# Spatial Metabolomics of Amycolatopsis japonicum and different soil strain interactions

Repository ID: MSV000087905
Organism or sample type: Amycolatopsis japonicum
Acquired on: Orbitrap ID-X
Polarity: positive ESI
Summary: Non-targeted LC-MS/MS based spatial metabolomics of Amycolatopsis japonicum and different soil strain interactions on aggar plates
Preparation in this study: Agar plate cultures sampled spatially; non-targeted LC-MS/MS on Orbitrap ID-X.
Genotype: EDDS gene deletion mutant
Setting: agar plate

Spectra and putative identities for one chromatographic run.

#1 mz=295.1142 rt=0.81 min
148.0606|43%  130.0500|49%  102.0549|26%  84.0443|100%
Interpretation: Composition C10H19N2O8+; not identified further.
Annotated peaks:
148.0606: C5H10NO4+
130.0500: C5H8NO3+
102.0549: C4H8NO2+
84.0443: C4H6NO+

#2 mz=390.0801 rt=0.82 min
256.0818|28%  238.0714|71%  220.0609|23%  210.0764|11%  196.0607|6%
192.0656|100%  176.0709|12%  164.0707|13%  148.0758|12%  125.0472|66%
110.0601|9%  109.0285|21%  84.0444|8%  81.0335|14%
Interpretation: C11H21NO12P+; most likely C11H20NO12P as [M+H]+. No structure assigned.
Ranked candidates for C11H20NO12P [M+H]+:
O=C(O)CCC(NCC(=O)C(O)C(O)C(O)COP(=O)(O)O)C(=O)O (in silico) (12%)
something else (88%)
Annotated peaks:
210.0764: C10H12NO4+
196.0607: C9H10NO4+
192.0656: C10H10NO3+
176.0709: C10H10NO2+
164.0707: C9H10NO2+
148.0758: C9H10NO+
125.0472: C6H7NO2+•
110.0601: C6H8NO+
109.0285: C6H5O2+
84.0444: C4H6NO+
81.0335: C5H5O+

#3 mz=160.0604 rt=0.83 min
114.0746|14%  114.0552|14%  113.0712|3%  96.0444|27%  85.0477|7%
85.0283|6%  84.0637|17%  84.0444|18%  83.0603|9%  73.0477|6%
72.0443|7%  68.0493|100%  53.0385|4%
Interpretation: Composition C6H10NO4+; not identified further.
Annotated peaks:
114.0552: C5H8NO2+
96.0444: C5H6NO+
85.0283: C4H5O2+
84.0444: C4H6NO+
72.0443: C3H6NO+
68.0493: C4H6N+
53.0385: C4H5+

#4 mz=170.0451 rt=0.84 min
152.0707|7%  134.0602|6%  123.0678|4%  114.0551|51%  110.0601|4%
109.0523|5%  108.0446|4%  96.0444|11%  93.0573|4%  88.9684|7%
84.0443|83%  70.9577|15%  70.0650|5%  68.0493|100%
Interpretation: Composition C7H8NO4+; not identified further.
Annotated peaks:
114.0551: C5H8NO2+
96.0444: C5H6NO+
84.0443: C4H6NO+
70.0650: C4H8N+
68.0493: C4H6N+

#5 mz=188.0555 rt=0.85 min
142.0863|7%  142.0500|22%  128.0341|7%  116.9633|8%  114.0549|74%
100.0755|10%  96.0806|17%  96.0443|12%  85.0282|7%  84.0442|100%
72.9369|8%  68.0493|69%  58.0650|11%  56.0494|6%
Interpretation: C7H10NO5+; most likely C7H9NO5 as [M+H]+. No structure assigned.
Ranked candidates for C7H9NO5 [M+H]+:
1-(carboxymethyl)-5-oxopyrrolidine-2-carboxylic acid, O=C(O)CN1C(=O)CCC1C(=O)O (21%)
something else (79%)
Annotated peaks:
142.0500: C6H8NO3+
128.0341: C5H6NO3+
114.0549: C5H8NO2+
100.0755: C5H10NO+
96.0443: C5H6NO+
85.0282: C4H5O2+
84.0442: C4H6NO+
68.0493: C4H6N+
58.0650: C3H8N+
56.0494: C3H6N+

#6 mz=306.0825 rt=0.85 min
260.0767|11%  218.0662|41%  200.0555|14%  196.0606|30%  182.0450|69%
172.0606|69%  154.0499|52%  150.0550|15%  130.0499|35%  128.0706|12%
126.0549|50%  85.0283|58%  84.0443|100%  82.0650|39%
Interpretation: C11H16NO9+; most likely C11H15NO9 as [M+H]+. No structure assigned.
Annotated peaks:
260.0767: C10H14NO7+
218.0662: C8H12NO6+
200.0555: C8H10NO5+
196.0606: C9H10NO4+
182.0450: C8H8NO4+
172.0606: C7H10NO4+
154.0499: C7H8NO3+
150.0550: C8H8NO2+
130.0499: C5H8NO3+
128.0706: C6H10NO2+
126.0549: C6H8NO2+
85.0283: C4H5O2+
84.0443: C4H6NO+
82.0650: C5H8N+

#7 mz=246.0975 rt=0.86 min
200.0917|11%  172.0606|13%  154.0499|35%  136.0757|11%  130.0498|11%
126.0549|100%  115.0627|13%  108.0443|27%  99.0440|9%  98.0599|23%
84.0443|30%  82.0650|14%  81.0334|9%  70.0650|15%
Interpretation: C10H16NO6+; most likely C10H15NO6 as [M+H]+. No structure assigned.
Annotated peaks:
200.0917: C9H14NO4+
172.0606: C7H10NO4+
154.0499: C7H8NO3+
136.0757: C8H10NO+
130.0498: C5H8NO3+
126.0549: C6H8NO2+
108.0443: C6H6NO+
99.0440: C5H7O2+
98.0599: C5H8NO+
84.0443: C4H6NO+
82.0650: C5H8N+
81.0334: C5H5O+
70.0650: C4H8N+

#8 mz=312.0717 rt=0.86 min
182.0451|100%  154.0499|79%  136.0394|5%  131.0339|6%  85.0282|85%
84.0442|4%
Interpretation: Best ion formula, uncertain: C13H14NO8+.
Annotated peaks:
182.0451: C8H8NO4+
154.0499: C7H8NO3+
136.0394: C7H6NO2+
131.0339: C5H7O4+
85.0282: C4H5O2+
84.0442: C4H6NO+

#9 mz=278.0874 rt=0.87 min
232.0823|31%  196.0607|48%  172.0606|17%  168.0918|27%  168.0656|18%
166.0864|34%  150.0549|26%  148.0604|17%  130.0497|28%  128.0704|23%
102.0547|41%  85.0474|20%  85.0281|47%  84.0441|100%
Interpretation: Composition C10H16NO8+; not identified further. Class: Carboxylic acids and derivatives.
Annotated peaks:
232.0823: C9H14NO6+
196.0607: C9H10NO4+
172.0606: C7H10NO4+
168.0656: C8H10NO3+
166.0864: C9H12NO2+
150.0549: C8H8NO2+
148.0604: C5H10NO4+
130.0497: C5H8NO3+
128.0704: C6H10NO2+
102.0547: C4H8NO2+
85.0281: C4H5O2+
84.0441: C4H6NO+

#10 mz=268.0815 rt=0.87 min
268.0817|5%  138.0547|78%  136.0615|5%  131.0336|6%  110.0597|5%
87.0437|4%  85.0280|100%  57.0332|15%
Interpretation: Best ion formula, uncertain: C12H14NO6+.
Annotated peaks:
268.0817: C12H14NO6+ precursor
138.0547: C7H8NO2+
131.0336: C5H7O4+
110.0597: C6H8NO+
85.0280: C4H5O2+
57.0332: C3H5O+

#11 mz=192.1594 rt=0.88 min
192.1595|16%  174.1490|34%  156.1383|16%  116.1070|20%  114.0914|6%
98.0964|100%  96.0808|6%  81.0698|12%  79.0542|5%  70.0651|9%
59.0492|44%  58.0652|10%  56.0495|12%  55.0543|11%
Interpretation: Neutral formula C9H21NO3 ([M+H]+); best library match Triisopropanolamine, SMILES CC(O)CN(CC(C)O)CC(C)O.
Annotated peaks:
192.1595: C9H22NO3+ precursor
174.1490: C9H20NO2+
156.1383: C9H18NO+
116.1070: C6H14NO+
114.0914: C6H12NO+
98.0964: C6H12N+
96.0808: C6H10N+
81.0698: C6H9+
79.0542: C6H7+
70.0651: C4H8N+
59.0492: C3H7O+
58.0652: C3H8N+
56.0495: C3H6N+
55.0543: C4H7+

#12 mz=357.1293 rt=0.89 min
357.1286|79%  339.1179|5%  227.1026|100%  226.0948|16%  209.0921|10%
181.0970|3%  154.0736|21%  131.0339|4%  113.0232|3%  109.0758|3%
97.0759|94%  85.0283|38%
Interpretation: Best ion formula, uncertain: C15H21N2O8+. Another ion of the same compound would help confirm this.
Annotated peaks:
357.1286: C15H21N2O8+ precursor
339.1179: C15H19N2O7+
227.1026: C10H15N2O4+
226.0948: C10H14N2O4+•
209.0921: C10H13N2O3+
154.0736: C7H10N2O2+•
97.0759: C5H9N2+
85.0283: C4H5O2+

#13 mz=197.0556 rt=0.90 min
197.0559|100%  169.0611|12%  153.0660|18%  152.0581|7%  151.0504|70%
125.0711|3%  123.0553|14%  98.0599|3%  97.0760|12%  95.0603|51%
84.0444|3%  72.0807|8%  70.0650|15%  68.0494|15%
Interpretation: C8H9N2O4+; most likely C8H8N2O4 as [M+H]+. No structure assigned.
Annotated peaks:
197.0559: C8H9N2O4+ precursor
169.0611: C7H9N2O3+
153.0660: C7H9N2O2+
151.0504: C7H7N2O2+
125.0711: C6H9N2O+
123.0553: C6H7N2O+
98.0599: C5H8NO+
97.0760: C5H9N2+
95.0603: C5H7N2+
84.0444: C4H6NO+
68.0494: C4H6N+

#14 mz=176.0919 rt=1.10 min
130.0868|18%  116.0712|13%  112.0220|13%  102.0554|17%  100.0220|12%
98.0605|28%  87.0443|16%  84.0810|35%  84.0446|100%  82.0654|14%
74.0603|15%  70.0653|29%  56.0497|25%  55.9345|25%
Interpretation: C7H14NO4+; most likely C7H13NO4 as [M+H]+. No structure assigned.
Annotated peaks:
130.0868: C6H12NO2+
116.0712: C5H10NO2+
102.0554: C4H8NO2+
98.0605: C5H8NO+
87.0443: C4H7O2+
84.0810: C5H10N+
84.0446: C4H6NO+
82.0654: C5H8N+
74.0603: C3H8NO+
70.0653: C4H8N+
56.0497: C3H6N+

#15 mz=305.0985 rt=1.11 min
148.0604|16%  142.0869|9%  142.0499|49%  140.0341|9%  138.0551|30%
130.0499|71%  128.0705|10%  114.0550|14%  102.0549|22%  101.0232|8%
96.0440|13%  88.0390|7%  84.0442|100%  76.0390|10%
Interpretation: C11H17N2O8+; most likely C11H16N2O8 as [M+H]+. No structure assigned.
Annotated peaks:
148.0604: C5H10NO4+
142.0869: C7H12NO2+
142.0499: C6H8NO3+
140.0341: C6H6NO3+
138.0551: C7H8NO2+
130.0499: C5H8NO3+
128.0705: C6H10NO2+
114.0550: C5H8NO2+
102.0549: C4H8NO2+
101.0232: C4H5O3+
96.0440: C5H6NO+
88.0390: C3H6NO2+
84.0442: C4H6NO+
76.0390: C2H6NO2+

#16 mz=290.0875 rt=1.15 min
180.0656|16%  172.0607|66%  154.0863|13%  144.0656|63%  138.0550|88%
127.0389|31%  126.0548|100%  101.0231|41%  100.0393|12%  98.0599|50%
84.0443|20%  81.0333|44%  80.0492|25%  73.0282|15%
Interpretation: Composition C11H16NO8+; not identified further.
Annotated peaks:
180.0656: C9H10NO3+
172.0607: C7H10NO4+
154.0863: C8H12NO2+
144.0656: C6H10NO3+
138.0550: C7H8NO2+
127.0389: C6H7O3+
126.0548: C6H8NO2+
101.0231: C4H5O3+
100.0393: C4H6NO2+
98.0599: C5H8NO+
84.0443: C4H6NO+
81.0333: C5H5O+
80.0492: C5H6N+
73.0282: C3H5O2+

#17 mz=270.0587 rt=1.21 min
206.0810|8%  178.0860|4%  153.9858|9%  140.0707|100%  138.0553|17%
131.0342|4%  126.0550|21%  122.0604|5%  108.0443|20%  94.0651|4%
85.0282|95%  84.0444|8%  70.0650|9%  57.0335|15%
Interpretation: C9H13NNaO7+; most likely C9H13NO7 as [M+Na]+. No structure assigned. Another ion of the same compound would help confirm this.
Annotated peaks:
140.0707: C7H10NO2+
138.0553: C7H8NO2+
126.0550: C6H8NO2+
122.0604: C7H8NO+
108.0443: C6H6NO+
85.0282: C4H5O2+
84.0444: C4H6NO+
70.0650: C4H8N+
57.0335: C3H5O+

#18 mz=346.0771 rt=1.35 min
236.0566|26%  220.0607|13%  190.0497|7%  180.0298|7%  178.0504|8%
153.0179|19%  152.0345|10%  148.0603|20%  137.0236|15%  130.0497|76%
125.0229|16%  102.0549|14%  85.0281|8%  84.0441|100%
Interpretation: Best ion formula, uncertain: C13H16NO10+. Class: Carboxylic acids and derivatives.
Annotated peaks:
220.0607: C11H10NO4+
190.0497: C10H8NO3+
180.0298: C8H6NO4+
178.0504: C9H8NO3+
153.0179: C7H5O4+
152.0345: C7H6NO3+
148.0603: C5H10NO4+
137.0236: C7H5O3+
130.0497: C5H8NO3+
125.0229: C6H5O3+
102.0549: C4H8NO2+
85.0281: C4H5O2+
84.0441: C4H6NO+

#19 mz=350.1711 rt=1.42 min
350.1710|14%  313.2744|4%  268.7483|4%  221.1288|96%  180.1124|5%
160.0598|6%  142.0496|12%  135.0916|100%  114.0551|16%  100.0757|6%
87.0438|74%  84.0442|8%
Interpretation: Best ion formula, uncertain: C17H24N3O5+. Another ion of the same compound would help confirm this.
Annotated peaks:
350.1710: C17H24N3O5+ precursor
221.1288: C12H17N2O2+
180.1124: C9H14N3O+
160.0598: C6H10NO4+
142.0496: C6H8NO3+
135.0916: C8H11N2+
114.0551: C5H8NO2+
100.0757: C5H10NO+
87.0438: C4H7O2+
84.0442: C4H6NO+

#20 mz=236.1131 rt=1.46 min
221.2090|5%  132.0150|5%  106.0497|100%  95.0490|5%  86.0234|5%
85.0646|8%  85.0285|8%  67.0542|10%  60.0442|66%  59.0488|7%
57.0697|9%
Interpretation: C9H18NO6+; most likely C9H17NO6 as [M+H]+. No structure assigned.
Ranked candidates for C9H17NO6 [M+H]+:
CC(C)(CO)C(O)C(=O)NCC(O)C(=O)O (in silico) (9%)
CC(C)(CO)C(O)C(=O)NC(CO)C(=O)O (in silico) (3%)
something else (88%)
Annotated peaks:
106.0497: C3H8NO3+
95.0490: C6H7O+
86.0234: C3H4NO2+
85.0646: C5H9O+
85.0285: C4H5O2+
67.0542: C5H7+
60.0442: C2H6NO+
59.0488: C3H7O+
57.0697: C4H9+
